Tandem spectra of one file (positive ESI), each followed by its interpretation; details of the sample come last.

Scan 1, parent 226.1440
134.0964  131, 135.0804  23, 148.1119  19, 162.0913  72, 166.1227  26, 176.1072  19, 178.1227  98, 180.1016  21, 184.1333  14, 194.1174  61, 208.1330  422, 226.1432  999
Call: Likely formula C12H19NO3 ([M+H]+, ion C12H20NO3+). Confidence 0.88. RT 162 s.
Peaks: 226.1432 C12H20NO3+ precursor | 208.1330 C12H18NO2+ | 194.1174 C11H16NO2+ | 180.1016 C10H14NO2+ | 178.1227 C11H16NO+ | 176.1072 C11H14NO+ | 166.1227 C10H16NO+ | 162.0913 C10H12NO+ | 148.1119 C10H14N+ | 135.0804 C9H11O+ | 134.0964 C9H12N+

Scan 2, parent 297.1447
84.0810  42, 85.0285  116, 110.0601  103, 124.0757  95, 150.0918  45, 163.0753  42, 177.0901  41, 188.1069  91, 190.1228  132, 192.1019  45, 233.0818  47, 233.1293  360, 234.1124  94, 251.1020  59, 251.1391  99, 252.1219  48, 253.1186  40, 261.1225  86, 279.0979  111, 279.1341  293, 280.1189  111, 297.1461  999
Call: The ion is C14H21N2O5+. Confidence 0.99. RT 163 s.
Peaks: 297.1461 C14H21N2O5+ precursor | 280.1189 C14H18NO5+ | 279.1341 C14H19N2O4+ | 261.1225 C14H17N2O3+ | 253.1186 C12H17N2O4+ | 251.1391 C13H19N2O3+ | 251.1020 C12H15N2O4+ | 234.1124 C13H16NO3+ | 233.1293 C13H17N2O2+ | 233.0818 C13H13O4+ | 192.1019 C11H14NO2+ | 190.1228 C12H16NO+ | 188.1069 C12H14NO+ | 177.0901 C11H13O2+ | 163.0753 C10H11O2+ | 150.0918 C9H12NO+ | 124.0757 C7H10NO+ | 110.0601 C6H8NO+ | 85.0285 C4H5O2+ | 84.0810 C5H10N+

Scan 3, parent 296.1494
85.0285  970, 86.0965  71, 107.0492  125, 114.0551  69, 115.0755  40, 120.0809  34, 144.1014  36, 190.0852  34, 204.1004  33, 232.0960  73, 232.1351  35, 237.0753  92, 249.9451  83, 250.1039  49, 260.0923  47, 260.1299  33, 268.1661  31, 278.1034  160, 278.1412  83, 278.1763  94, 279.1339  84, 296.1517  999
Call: The ion is C15H22NO5+. Confidence 1.00. RT 167 s.
Peaks: 296.1517 C15H22NO5+ precursor | 237.0753 C12H13O5+ | 232.0960 C13H14NO3+ | 115.0755 C6H11O2+ | 114.0551 C5H8NO2+ | 107.0492 C7H7O+ | 86.0965 C5H12N+ | 85.0285 C4H5O2+

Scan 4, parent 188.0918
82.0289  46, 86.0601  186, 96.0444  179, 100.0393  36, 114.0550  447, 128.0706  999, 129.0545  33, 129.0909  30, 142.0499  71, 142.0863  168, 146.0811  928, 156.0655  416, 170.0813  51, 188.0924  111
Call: The ion is C8H14NO4+. Confidence 1.00. RT 169 s.
Peaks: 188.0924 C8H14NO4+ precursor | 170.0813 C8H12NO3+ | 156.0655 C7H10NO3+ | 146.0811 C6H12NO3+ | 142.0863 C7H12NO2+ | 142.0499 C6H8NO3+ | 128.0706 C6H10NO2+ | 114.0550 C5H8NO2+ | 96.0444 C5H6NO+ | 86.0601 C4H8NO+ | 82.0289 C4H4NO+

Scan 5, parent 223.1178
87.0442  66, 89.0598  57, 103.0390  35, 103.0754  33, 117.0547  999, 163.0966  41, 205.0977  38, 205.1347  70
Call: Likely formula C9H18O6 ([M+H]+, ion C9H19O6+). Class: Carboxylic acids and derivatives. Confidence 0.97. RT 171 s.
Candidates for C9H18O6 [M+H]+, with the chance of each: 0.22 methyl 2-[2-[2-(2-hydroxyethoxy)ethoxy]ethoxy]acetate, COC(=O)COCCOCCOCCO | 0.12 2-[2-(2-hydroxyethoxy)ethoxy]ethyl 2-methoxyacetate, COCC(=O)OCCOCCOCCO | 0.66 not listed
Peaks: 163.0966 C7H15O4+ | 117.0547 C5H9O3+ | 89.0598 C4H9O2+ | 87.0442 C4H7O2+

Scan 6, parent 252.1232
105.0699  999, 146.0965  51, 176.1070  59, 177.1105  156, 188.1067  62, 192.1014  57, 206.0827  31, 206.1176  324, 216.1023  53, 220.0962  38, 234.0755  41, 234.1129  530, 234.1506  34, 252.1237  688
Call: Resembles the [M+H]+ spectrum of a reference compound (CC(O)C(NCCc1ccccc1)C(=O)O, m/z 224.1281); the precursor differs by +CO. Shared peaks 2, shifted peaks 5. That gives C13H17NO4 ([M+H]+). The formula is firmer than the structure. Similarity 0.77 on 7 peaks. RT 174 s.
Peaks: 252.1237 C13H18NO4+ precursor | 234.1129 C13H16NO3+ | 216.1023 C13H14NO2+ | 206.1176 C12H16NO2+ | 192.1014 C11H14NO2+ | 188.1067 C12H14NO+ | 146.0965 C10H12N+ | 105.0699 C8H9+

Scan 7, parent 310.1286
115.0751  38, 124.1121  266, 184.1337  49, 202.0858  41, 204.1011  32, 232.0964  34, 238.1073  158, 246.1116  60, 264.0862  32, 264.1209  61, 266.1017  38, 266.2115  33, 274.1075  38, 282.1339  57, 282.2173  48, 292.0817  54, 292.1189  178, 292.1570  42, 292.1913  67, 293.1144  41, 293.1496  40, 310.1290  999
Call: Tentative composition C15H20NO6+. Confidence 0.79. RT 175 s.
Peaks: 310.1290 C15H20NO6+ precursor | 292.1189 C15H18NO5+ | 282.1339 C14H20NO5+ | 274.1075 C15H16NO4+ | 266.1017 C13H16NO5+ | 264.0862 C13H14NO5+ | 246.1116 C14H16NO3+ | 238.1073 C12H16NO4+ | 232.0964 C13H14NO3+ | 204.1011 C12H14NO2+ | 202.0858 C12H12NO2+ | 124.1121 C8H14N+ | 115.0751 C6H11O2+

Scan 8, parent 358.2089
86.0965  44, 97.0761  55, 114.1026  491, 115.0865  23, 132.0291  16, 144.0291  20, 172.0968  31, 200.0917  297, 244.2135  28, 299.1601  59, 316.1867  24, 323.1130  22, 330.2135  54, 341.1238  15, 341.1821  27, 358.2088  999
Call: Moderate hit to 3-[[(2S)-1-(4-carbamimidamidobutylamino)-4-methyl-1-oxopentan-2-yl]carbamoyl]oxirane-2-carboxylic acid, C(O)(=NC(CC(C)C)C(O)=NCCCCNC(=N)N)C1OC1C(=O)O; C15H27N5O5 as [M+H]+. The formula is firmer than the structure. Belongs to Organoheterocyclic compounds / Epoxides. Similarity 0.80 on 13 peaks. RT 178 s.
Peaks: 358.2088 C15H28N5O5+ precursor | 341.1821 C15H25N4O5+ | 330.2135 C14H28N5O4+ | 316.1867 C14H26N3O5+ | 299.1601 C14H23N2O5+ | 244.2135 C11H26N5O+ | 200.0917 C9H14NO4+ | 115.0865 C5H11N2O+ | 114.1026 C5H12N3+ | 97.0761 C5H9N2+ | 86.0965 C5H12N+

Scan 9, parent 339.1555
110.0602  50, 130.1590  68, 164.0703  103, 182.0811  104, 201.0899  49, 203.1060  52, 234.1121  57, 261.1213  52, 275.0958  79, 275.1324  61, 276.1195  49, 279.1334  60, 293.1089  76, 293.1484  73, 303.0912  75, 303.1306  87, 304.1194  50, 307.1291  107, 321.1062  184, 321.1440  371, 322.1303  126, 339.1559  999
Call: The ion is C16H23N2O6+. Confidence 0.94. RT 180 s.
Candidates for C16H22N2O6 [M+H]+, with the chance of each: 0.13 Pyriferine b, C=C1CCC(OC)C(=O)C1=C(O)C1(C)NC(=O)CCC(N)C(=O)O1 | 0.87 not listed
Peaks: 339.1559 C16H23N2O6+ precursor | 321.1440 C16H21N2O5+ | 307.1291 C15H19N2O5+ | 279.1334 C14H19N2O4+ | 234.1121 C13H16NO3+ | 203.1060 C13H15O2+ | 182.0811 C9H12NO3+ | 164.0703 C9H10NO2+ | 110.0602 C6H8NO+

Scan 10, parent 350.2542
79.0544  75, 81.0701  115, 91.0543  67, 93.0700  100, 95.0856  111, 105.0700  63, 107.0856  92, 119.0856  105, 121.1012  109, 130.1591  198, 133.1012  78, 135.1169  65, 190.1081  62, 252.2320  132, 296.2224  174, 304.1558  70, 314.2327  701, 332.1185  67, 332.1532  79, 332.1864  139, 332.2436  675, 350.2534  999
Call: Likely formula C17H35NO6 ([M+H]+, ion C17H36NO6+). Confidence 0.72. RT 182 s.
Peaks: 350.2534 C17H36NO6+ precursor | 332.2436 C17H34NO5+ | 314.2327 C17H32NO4+ | 296.2224 C17H30NO3+ | 252.2320 C16H30NO+ | 190.1081 C8H16NO4+ | 135.1169 C10H15+ | 133.1012 C10H13+ | 130.1591 C8H20N+ | 121.1012 C9H13+ | 119.0856 C9H11+ | 107.0856 C8H11+ | 105.0700 C8H9+ | 95.0856 C7H11+ | 93.0700 C7H9+ | 91.0543 C7H7+ | 81.0701 C6H9+ | 79.0544 C6H7+

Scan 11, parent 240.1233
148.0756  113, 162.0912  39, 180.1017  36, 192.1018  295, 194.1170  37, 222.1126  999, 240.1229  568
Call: Likely formula C12H17NO4 ([M+H]+, ion C12H18NO4+). Confidence 0.76. RT 185 s.
Peaks: 240.1229 C12H18NO4+ precursor | 222.1126 C12H16NO3+ | 192.1018 C11H14NO2+ | 148.0756 C9H10NO+

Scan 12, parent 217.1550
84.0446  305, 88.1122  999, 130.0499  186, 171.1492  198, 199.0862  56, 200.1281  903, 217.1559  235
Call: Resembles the [M+H]+ spectrum of Theanine (CCNC(=O)CCC(N)C(=O)O, m/z 175.1077); the precursor differs by +C3H6. 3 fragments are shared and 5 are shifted. So [M+H]+ of C10H20N2O3. Treat the relationship as a lead only. RT 188 s.
Peaks: 217.1559 C10H21N2O3+ precursor | 200.1281 C10H18NO3+ | 171.1492 C9H19N2O+ | 130.0499 C5H8NO3+ | 88.1122 C5H14N+ | 84.0446 C4H6NO+

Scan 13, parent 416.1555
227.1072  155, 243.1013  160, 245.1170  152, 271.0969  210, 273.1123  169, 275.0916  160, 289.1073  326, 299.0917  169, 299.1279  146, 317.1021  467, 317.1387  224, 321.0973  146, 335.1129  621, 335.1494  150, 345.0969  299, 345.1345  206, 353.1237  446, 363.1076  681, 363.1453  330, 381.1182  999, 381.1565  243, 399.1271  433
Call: The ion is C18H26NO10+. Confidence 1.00. RT 190 s.
Peaks: 399.1271 C18H23O10+ | 381.1182 C18H21O9+ | 363.1076 C18H19O8+ | 353.1237 C17H21O8+ | 345.0969 C18H17O7+ | 335.1129 C17H19O7+ | 321.0973 C16H17O7+ | 317.1021 C17H17O6+ | 299.0917 C17H15O5+ | 289.1073 C16H17O5+ | 275.0916 C15H15O5+ | 273.1123 C16H17O4+ | 271.0969 C16H15O4+ | 245.1170 C15H17O3+ | 243.1013 C15H15O3+ | 227.1072 C15H15O2+

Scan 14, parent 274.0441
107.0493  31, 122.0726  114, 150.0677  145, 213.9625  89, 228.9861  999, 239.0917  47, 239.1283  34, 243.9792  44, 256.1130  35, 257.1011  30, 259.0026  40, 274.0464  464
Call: The ion is C11H17BrNO2+. Confidence 0.99. RT 194 s.
Peaks: 274.0464 C11H17BrNO2+ precursor | 228.9861 C9H10BrO2+ | 150.0677 C9H10O2+• | 122.0726 C8H10O+•

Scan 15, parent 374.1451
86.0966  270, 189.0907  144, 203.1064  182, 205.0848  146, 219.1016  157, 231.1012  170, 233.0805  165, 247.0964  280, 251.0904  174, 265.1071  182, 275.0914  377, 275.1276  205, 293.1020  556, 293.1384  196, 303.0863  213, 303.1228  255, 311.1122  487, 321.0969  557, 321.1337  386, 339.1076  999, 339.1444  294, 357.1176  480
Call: The ion is C16H24NO9+. Confidence 1.00. RT 194 s.
Peaks: 357.1176 C16H21O9+ | 339.1076 C16H19O8+ | 321.0969 C16H17O7+ | 311.1122 C15H19O7+ | 303.0863 C16H15O6+ | 293.1020 C15H17O6+ | 275.0914 C15H15O5+ | 265.1071 C14H17O5+ | 251.0904 C13H15O5+ | 247.0964 C14H15O4+ | 233.0805 C13H13O4+ | 231.1012 C14H15O3+ | 219.1016 C13H15O3+ | 203.1064 C13H15O2+ | 189.0907 C12H13O2+

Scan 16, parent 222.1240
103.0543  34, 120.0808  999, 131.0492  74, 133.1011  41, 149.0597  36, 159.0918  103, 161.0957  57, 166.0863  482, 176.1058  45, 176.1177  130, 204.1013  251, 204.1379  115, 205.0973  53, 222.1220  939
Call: No annotation. RT 197 s.

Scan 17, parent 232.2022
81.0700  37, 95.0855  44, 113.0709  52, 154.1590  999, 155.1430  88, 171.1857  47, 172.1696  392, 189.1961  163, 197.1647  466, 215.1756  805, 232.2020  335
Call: Likely formula C11H25N3O2 ([M+H]+, ion C11H26N3O2+). Confidence 0.77. RT 202 s.
Peaks: 232.2020 C11H26N3O2+ precursor | 215.1756 C11H23N2O2+ | 197.1647 C11H21N2O+ | 189.1961 C10H25N2O+ | 172.1696 C10H22NO+ | 171.1857 C10H23N2+ | 155.1430 C10H19O+ | 154.1590 C10H20N+ | 113.0709 C5H9N2O+ | 95.0855 C7H11+

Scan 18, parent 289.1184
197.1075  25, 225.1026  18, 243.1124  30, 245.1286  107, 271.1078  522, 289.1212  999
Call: Not annotated. RT 203 s.

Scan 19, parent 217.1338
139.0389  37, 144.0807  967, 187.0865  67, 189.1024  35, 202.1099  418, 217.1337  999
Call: Likely formula C13H16N2O ([M+H]+, ion C13H17N2O+). Class: Indoles and derivatives. Confidence 0.74. RT 204 s.
Peaks: 217.1337 C13H17N2O+ precursor | 202.1099 C12H14N2O+• | 187.0865 C11H11N2O+ | 144.0807 C10H10N+

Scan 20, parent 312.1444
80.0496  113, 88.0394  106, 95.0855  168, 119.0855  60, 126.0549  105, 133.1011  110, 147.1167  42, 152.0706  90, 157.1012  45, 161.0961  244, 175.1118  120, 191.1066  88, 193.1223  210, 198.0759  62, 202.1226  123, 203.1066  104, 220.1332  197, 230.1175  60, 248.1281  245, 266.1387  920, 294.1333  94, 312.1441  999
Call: Neutral formula C15H21NO6 ([M+H]+); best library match 3-Pyrrolidineacetic acid, 2-carboxy-4-[(1Z,3E,5R)-5-carboxy-1-methyl-1,3-hexadien-1-yl]-, (2S,3S,4S)-, SMILES O=C(O)C(C)C=CC=C(C)C1CNC(C(=O)O)C1CC(=O)O. No standard was run, so an isomer is possible. RT 204 s.
Peaks: 312.1441 C15H22NO6+ precursor | 294.1333 C15H20NO5+ | 266.1387 C14H20NO4+ | 248.1281 C14H18NO3+ | 230.1175 C14H16NO2+ | 220.1332 C13H18NO2+ | 203.1066 C13H15O2+ | 202.1226 C13H16NO+ | 198.0759 C9H12NO4+ | 193.1223 C12H17O2+ | 191.1066 C12H15O2+ | 175.1118 C12H15O+ | 161.0961 C11H13O+ | 157.1012 C12H13+ | 152.0706 C8H10NO2+ | 147.1167 C11H15+ | 133.1011 C10H13+ | 126.0549 C6H8NO2+ | 119.0855 C9H11+ | 95.0855 C7H11+ | 88.0394 C3H6NO2+ | 80.0496 C5H6N+

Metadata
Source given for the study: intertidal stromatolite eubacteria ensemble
Instrument: Q Exactive
Sample metadata: method: C18 reverse phase, positive ESI, Q Exactive; material: pool water (dissolved organic matter); site: S9; setting: marine water
Project: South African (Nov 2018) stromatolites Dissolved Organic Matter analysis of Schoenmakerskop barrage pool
